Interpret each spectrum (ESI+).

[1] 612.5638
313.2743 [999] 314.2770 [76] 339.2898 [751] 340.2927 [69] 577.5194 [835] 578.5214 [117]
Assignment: DG 16:0_18:1, C37H70O5, [M+NH4]+; diacylglycerol by its class-specific fragments. Eluted at 417 s.
Fragment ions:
  313.2743 = C19H37O3+
  339.2898 = C21H39O3+
  577.5194 = C37H69O4+

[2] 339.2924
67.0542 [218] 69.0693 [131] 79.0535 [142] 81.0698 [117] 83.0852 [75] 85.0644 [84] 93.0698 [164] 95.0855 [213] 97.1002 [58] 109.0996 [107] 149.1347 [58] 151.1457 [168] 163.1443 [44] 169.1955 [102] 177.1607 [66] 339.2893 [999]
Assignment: Composition C21H39O3+; not identified further. (p = 0.99). Eluted at 418 s.
Fragment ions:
  67.0542 = C5H7+
  69.0693 = C5H9+
  79.0535 = C6H7+
  81.0698 = C6H9+
  83.0852 = C6H11+
  85.0644 = C5H9O+
  93.0698 = C7H9+
  95.0855 = C7H11+
  97.1002 = C7H13+
  169.1955 = C12H25+
  339.2893 = C21H39O3+ (precursor)

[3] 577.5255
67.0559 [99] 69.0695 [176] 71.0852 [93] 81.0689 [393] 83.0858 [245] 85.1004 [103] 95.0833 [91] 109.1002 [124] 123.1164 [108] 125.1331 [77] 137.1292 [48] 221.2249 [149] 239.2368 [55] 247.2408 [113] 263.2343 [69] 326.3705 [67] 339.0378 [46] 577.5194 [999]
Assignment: Composition C37H69O4+; not identified further. (p = 0.97). Eluted at 419 s.
Fragment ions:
  69.0695 = C5H9+
  71.0852 = C5H11+
  81.0689 = C6H9+
  83.0858 = C6H11+
  85.1004 = C6H13+
  109.1002 = C8H13+
  123.1164 = C9H15+
  125.1331 = C9H17+
  221.2249 = C16H29+
  239.2368 = C16H31O+
  247.2408 = C18H31+
  577.5194 = C37H69O4+ (precursor)

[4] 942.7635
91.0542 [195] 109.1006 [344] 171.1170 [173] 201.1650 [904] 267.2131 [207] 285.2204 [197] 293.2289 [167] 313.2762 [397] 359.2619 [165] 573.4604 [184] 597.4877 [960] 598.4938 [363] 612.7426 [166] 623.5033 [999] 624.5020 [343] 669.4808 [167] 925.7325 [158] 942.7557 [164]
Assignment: Composition C61H100NO6+; not identified further. (p = 0.99). Eluted at 457 s.
Fragment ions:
  91.0542 = C7H7+
  109.1006 = C8H13+
  171.1170 = C13H15+
  285.2204 = C20H29O+
  313.2762 = C22H35N+•
  359.2619 = C26H33N+•
  597.4877 = C39H65O4+
  623.5033 = C41H67O4+
  624.5020 = C40H66NO4+
  925.7325 = C61H97O6+
  942.7557 = C61H100NO6+ (precursor)

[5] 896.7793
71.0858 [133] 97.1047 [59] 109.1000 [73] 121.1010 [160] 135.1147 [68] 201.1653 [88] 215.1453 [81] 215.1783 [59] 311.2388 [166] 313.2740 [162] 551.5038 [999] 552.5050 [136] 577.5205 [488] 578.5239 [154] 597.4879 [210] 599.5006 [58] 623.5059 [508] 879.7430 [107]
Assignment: Lipid: TG 54:6 (C57H98O6, [M+NH4]+). Eluted at 470 s.
Fragment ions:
  71.0858 = C5H11+
  109.1000 = C8H13+
  121.1010 = C9H13+
  215.1783 = C16H23+
  313.2740 = C19H37O3+
  551.5038 = C35H67O4+
  577.5205 = C37H69O4+
  597.4879 = C39H65O4+
  599.5006 = C39H67O4+
  623.5059 = C41H67O4+
  879.7430 = C57H99O6+

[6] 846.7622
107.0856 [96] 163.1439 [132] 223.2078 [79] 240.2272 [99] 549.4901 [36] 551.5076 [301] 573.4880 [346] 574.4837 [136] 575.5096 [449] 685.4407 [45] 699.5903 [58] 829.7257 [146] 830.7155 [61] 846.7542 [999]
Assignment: Composition C53H100NO6+; not identified further. Class: Glycerolipids. (p = 0.99). Eluted at 473 s.
Fragment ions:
  107.0856 = C8H11+
  549.4901 = C35H65O4+
  573.4880 = C37H65O4+
  574.4837 = C36H64NO4+
  829.7257 = C53H97O6+
  846.7542 = C53H100NO6+ (precursor)

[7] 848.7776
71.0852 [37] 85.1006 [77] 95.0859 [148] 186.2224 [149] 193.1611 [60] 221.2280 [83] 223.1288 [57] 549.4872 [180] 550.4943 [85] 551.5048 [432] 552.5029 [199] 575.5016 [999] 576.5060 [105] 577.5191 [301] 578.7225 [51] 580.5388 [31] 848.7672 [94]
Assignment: Level 3: TG 50:2 | C53H98O6 | [M+NH4]+. Eluted at 479 s.
Fragment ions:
  85.1006 = C6H13+
  95.0859 = C7H11+
  186.2224 = C12H28N+
  549.4872 = C35H65O4+
  551.5048 = C35H67O4+
  575.5016 = C37H67O4+
  577.5191 = C37H69O4+
  848.7672 = C53H102NO6+ (precursor)

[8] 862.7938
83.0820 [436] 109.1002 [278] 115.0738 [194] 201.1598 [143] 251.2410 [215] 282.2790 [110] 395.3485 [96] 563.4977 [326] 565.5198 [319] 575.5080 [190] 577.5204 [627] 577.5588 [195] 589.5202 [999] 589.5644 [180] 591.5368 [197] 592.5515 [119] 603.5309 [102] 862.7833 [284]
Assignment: Lipid: TG 51:2 (C54H100O6, [M+NH4]+). Eluted at 479 s.
Fragment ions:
  109.1002 = C8H13+
  282.2790 = C18H36NO+
  565.5198 = C36H69O4+
  577.5204 = C37H69O4+
  589.5202 = C38H69O4+
  591.5368 = C38H71O4+
  603.5309 = C39H71O4+
  862.7833 = C54H104NO6+ (precursor)

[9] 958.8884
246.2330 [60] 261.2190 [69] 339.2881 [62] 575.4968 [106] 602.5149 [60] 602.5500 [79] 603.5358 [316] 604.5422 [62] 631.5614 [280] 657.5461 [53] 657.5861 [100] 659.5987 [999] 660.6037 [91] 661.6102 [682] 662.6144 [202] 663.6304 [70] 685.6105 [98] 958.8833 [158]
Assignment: [M+NH4]+ of TG 58:3, C61H112O6 (rule-based lipid annotation). Eluted at 493 s.
Fragment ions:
  339.2881 = C21H39O3+
  602.5149 = C38H68NO4+
  602.5500 = C39H72NO3+
  603.5358 = C39H71O4+
  631.5614 = C41H75O4+
  659.5987 = C43H79O4+
  661.6102 = C43H81O4+
  663.6304 = C43H83O4+
  685.6105 = C45H81O4+
  958.8833 = C61H116NO6+ (precursor)

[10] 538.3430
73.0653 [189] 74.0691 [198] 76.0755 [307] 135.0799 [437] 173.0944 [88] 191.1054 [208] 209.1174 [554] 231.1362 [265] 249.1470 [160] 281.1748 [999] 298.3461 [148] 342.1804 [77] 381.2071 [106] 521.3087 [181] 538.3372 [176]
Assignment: Composition C29H48NO8+; not identified further. (p = 0.97). Eluted at 508 s.
Fragment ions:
  73.0653 = C4H9O+
  135.0799 = C9H11O+
  191.1054 = C12H15O2+
  209.1174 = C12H17O3+
  231.1362 = C15H19O2+
  249.1470 = C15H21O3+
  281.1748 = C16H25O4+
  521.3087 = C29H45O8+
  538.3372 = C29H48NO8+ (precursor)

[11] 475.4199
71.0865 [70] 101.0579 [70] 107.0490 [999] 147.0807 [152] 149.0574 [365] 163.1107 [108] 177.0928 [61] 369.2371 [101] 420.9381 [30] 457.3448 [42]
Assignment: Ion C31H55O3+, likely [M+H]+ of C31H54O3; structure open. Class: Fatty Acyls. (p = 0.94). Eluted at 513 s.
Candidates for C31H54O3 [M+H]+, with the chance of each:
  octadecyl 3-(3-tert-butyl-4-hydroxyphenyl)propanoate, CCCCCCCCCCCCCCCCCCOC(=O)CCc1ccc(O)c(C(C)(C)C)c1: 0.61
  tetradecyl 3-(3,5-ditert-butyl-4-hydroxyphenyl)propanoate, CCCCCCCCCCCCCCOC(=O)CCc1cc(C(C)(C)C)c(O)c(C(C)(C)C)c1: 0.04
  something else: 0.35
Fragment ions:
  71.0865 = C5H11+
  107.0490 = C7H7O+
  147.0807 = C10H11O+
  163.1107 = C11H15O+

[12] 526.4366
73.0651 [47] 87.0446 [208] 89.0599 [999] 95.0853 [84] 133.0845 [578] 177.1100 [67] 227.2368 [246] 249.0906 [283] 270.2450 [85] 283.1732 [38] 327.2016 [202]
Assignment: Ion C27H60NO8+, likely [M+NH4]+ of C27H56O8; structure open. Class: Organooxygen compounds. (p = 0.95). Eluted at 544 s.
Candidates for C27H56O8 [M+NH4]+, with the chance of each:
  CCCCCCCCCCCCCOCCOCCOCCOCCOCCOCCOCCO: 0.19
  CCCCCCCCCCCC(C)OCCOCCOCCOCCOCCOCCOCCO (in silico): 0.10
  something else: 0.71
Fragment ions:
  73.0651 = C4H9O+
  87.0446 = C4H7O2+
  95.0853 = C7H11+
  227.2368 = C15H31O+
  327.2016 = C14H31O8+

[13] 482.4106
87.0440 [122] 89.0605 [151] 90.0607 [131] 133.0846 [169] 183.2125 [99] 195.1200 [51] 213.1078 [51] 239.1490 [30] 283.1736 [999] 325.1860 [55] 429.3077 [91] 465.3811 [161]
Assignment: Ion C25H56NO7+, likely [M+NH4]+ of C25H52O7; structure open. (p = 0.90). Eluted at 562 s.
Candidates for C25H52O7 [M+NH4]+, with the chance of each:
  CCCCCCCCCCCCCOCCOCCOCCOCCOCCOCCO: 0.19
  CCCCCCCCCCCC(C)OCCOCCOCCOCCOCCOCCO (in silico): 0.10
  something else: 0.71
Fragment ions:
  87.0440 = C4H7O2+
  283.1736 = C12H27O7+
  465.3811 = C25H53O7+

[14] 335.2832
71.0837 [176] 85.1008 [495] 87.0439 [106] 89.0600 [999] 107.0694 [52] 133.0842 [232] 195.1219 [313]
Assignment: Ion C18H39O5+, likely [M+H]+ of C18H38O5; structure open. Class: Organooxygen compounds. (p = 0.96). Eluted at 612 s.
Candidates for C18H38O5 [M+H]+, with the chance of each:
  2-[2-[2-(2-decoxyethoxy)ethoxy]ethoxy]ethanol, CCCCCCCCCCOCCOCCOCCOCCO: 0.30
  2-[2-[2-[2-(3-methylnonoxy)ethoxy]ethoxy]ethoxy]ethanol, CCCCCCC(C)CCOCCOCCOCCOCCO: 0.07
  2-[2-[2-[2-(8-methylnonoxy)ethoxy]ethoxy]ethoxy]ethanol, CC(C)CCCCCCCOCCOCCOCCOCCO: 0.06
  2-[2-[2-[2-(7-methylnonoxy)ethoxy]ethoxy]ethoxy]ethanol, CCC(C)CCCCCCOCCOCCOCCOCCO: 0.03
  something else: 0.54
Fragment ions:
  85.1008 = C6H13+
  87.0439 = C4H7O2+
  107.0694 = C4H11O3+
  195.1219 = C8H19O5+

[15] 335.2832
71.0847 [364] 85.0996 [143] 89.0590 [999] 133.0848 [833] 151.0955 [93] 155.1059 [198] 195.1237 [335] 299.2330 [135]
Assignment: Ion C18H39O5+, likely [M+H]+ of C18H38O5; structure open. Class: Organooxygen compounds. (p = 0.95). Eluted at 644 s.
Candidates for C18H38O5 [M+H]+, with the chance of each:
  2-[2-[2-(2-decoxyethoxy)ethoxy]ethoxy]ethanol, CCCCCCCCCCOCCOCCOCCOCCO: 0.26
  2-[2-[2-[2-(8-methylnonoxy)ethoxy]ethoxy]ethoxy]ethanol, CC(C)CCCCCCCOCCOCCOCCOCCO: 0.04
  2-[2-[2-[2-(3-methylnonoxy)ethoxy]ethoxy]ethoxy]ethanol, CCCCCCC(C)CCOCCOCCOCCOCCO: 0.03
  something else: 0.67
Fragment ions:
  71.0847 = C5H11+
  151.0955 = C6H15O4+
  155.1059 = C9H15O2+
  195.1237 = C8H19O5+

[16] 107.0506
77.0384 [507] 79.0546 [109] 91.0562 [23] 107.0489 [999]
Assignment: Composition C7H7O+; not identified further. May be an in-source fragment. (p = 1.00). Eluted at 703 s.
Fragment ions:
  77.0384 = C6H5+
  79.0546 = C6H7+
  107.0489 = C7H7O+ (precursor)

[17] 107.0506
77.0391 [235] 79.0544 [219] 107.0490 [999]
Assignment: Composition C7H7O+; not identified further. (p = 1.00). Eluted at 736 s.
Fragment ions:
  77.0391 = C6H5+
  79.0544 = C6H7+
  107.0490 = C7H7O+ (precursor)

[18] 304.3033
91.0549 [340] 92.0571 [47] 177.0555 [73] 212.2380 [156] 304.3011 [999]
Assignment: [M]+ of C21H38N: Benzododecinium, CCCCCCCCCCCC[N+](C)(C)Cc1ccccc1, or an isomer much like it. Class: Benzene and substituted derivatives. (p = 0.95). Eluted at 800 s.
Candidates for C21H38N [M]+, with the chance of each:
  Benzododecinium, CCCCCCCCCCCC[N+](C)(C)Cc1ccccc1: 0.48
  something else: 0.52
Fragment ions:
  91.0549 = C7H7+
  212.2380 = C14H30N+
  304.3011 = C21H38N+ (precursor)

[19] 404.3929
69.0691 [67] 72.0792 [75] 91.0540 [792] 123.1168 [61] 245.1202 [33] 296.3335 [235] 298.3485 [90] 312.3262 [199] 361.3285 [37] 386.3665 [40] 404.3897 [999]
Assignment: Composition C27H50NO+; not identified further. (p = 1.00). Eluted at 813 s.
Candidates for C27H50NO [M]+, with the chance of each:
  CCCCCCCCCCCCCCCCC(O)C[N+](C)(C)Cc1ccccc1 (in silico): 0.09
  C[N+](C)(CCCCCCCCCCCCCCCCCCO)Cc1ccccc1 (in silico): 0.03
  something else: 0.88
Fragment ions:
  69.0691 = C5H9+
  91.0540 = C7H7+
  123.1168 = C9H15+
  312.3262 = C20H42NO+
  404.3897 = C27H50NO+ (precursor)

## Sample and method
Instrument: 6560 Q-TOF LC/MS
Study design: Untargeted LC-HRMS lipidomics platform applied to zebrafish liver tissue.
Run type: pooled QC
Project: Lipidomics of zebrafish liver tissues
